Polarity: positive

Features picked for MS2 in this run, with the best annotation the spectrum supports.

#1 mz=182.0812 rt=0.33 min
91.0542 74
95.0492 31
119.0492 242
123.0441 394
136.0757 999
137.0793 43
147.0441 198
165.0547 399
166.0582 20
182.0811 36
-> Putatively Tyrosine (C9H11NO3, [M+H]+): NC(Cc1ccc(O)cc1)C(=O)O

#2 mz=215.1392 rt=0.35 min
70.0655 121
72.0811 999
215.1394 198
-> Fragments: 72.0811 C4H10N+, 70.0655 C4H8N+. Likely formula C10H18N2O3 ([M+H]+, ion C10H19N2O3+).
Structure candidates for C10H18N2O3 [M+H]+, most likely first: CC(C(=O)N1CCCC1C(=O)O)N(C)C, p=0.09 | 1-[2-(propan-2-ylamino)acetyl]pyrrolidine-2-carboxylic acid, CC(C)NCC(=O)N1CCCC1C(=O)O, p=0.08 | something else, p=0.83

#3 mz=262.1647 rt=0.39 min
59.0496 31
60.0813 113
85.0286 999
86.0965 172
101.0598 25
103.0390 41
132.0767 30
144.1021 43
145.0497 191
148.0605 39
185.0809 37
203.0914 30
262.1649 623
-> Level 3: CAR 5:0;O | C12H23NO5 | [M+H]+.

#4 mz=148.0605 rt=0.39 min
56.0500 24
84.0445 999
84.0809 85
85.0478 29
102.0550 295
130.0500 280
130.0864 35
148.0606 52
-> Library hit: glutamic acid; C5H9NO4; [M+H]+; NC(CCC(=O)O)C(=O)O.

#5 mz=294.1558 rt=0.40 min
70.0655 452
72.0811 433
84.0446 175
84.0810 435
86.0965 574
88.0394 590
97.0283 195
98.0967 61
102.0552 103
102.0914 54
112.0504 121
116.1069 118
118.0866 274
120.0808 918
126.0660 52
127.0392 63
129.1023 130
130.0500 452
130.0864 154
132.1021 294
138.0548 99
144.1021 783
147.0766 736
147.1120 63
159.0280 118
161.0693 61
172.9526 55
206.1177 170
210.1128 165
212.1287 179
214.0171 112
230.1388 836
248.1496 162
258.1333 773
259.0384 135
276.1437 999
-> Main product ions: 276.1437 C12H22NO6+, 120.0808 C8H10N+. Likely formula C12H23NO7 ([M+H]+, ion C12H24NO7+). Class: Carboxylic acids and derivatives.
Structure candidates for C12H23NO7 [M+H]+, most likely first: CC(C)CC(NC(C=O)C(O)C(O)C(O)CO)C(=O)O, p=0.07 | CC(C)CC(NCC(=O)C(O)C(O)C(O)CO)C(=O)O, p=0.06 | something else, p=0.87

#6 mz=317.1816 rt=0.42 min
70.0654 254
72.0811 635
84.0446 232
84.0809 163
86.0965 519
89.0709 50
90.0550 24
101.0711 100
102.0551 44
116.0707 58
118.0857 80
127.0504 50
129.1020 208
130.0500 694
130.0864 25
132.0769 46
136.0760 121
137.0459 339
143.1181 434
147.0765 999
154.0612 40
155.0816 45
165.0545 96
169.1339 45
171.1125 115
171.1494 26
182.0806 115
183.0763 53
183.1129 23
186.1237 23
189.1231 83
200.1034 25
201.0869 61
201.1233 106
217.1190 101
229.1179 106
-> Likely formula C13H24N4O5 ([M+H]+, ion C13H25N4O5+).

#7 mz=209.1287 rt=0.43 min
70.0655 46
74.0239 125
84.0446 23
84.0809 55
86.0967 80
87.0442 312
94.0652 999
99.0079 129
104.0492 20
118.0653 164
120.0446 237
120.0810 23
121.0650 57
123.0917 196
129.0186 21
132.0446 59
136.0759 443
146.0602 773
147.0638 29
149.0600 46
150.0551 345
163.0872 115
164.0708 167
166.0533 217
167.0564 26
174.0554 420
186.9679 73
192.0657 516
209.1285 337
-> Composition C11H17N2O2+; not identified further.

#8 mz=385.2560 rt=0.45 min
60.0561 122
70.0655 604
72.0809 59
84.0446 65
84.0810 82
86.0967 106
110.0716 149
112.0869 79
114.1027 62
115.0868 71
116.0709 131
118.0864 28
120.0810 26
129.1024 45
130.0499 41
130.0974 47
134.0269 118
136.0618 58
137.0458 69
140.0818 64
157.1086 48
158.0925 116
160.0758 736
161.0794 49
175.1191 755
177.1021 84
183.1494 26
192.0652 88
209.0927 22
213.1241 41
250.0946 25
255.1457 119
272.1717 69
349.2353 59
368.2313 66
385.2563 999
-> C17H32N6O4, [M+H]+: C(=O)(O)C(CCCN=C(N)N)NC(=O)C1CCCN1C(=O)C(N)C(C)CC or an isomer (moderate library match).
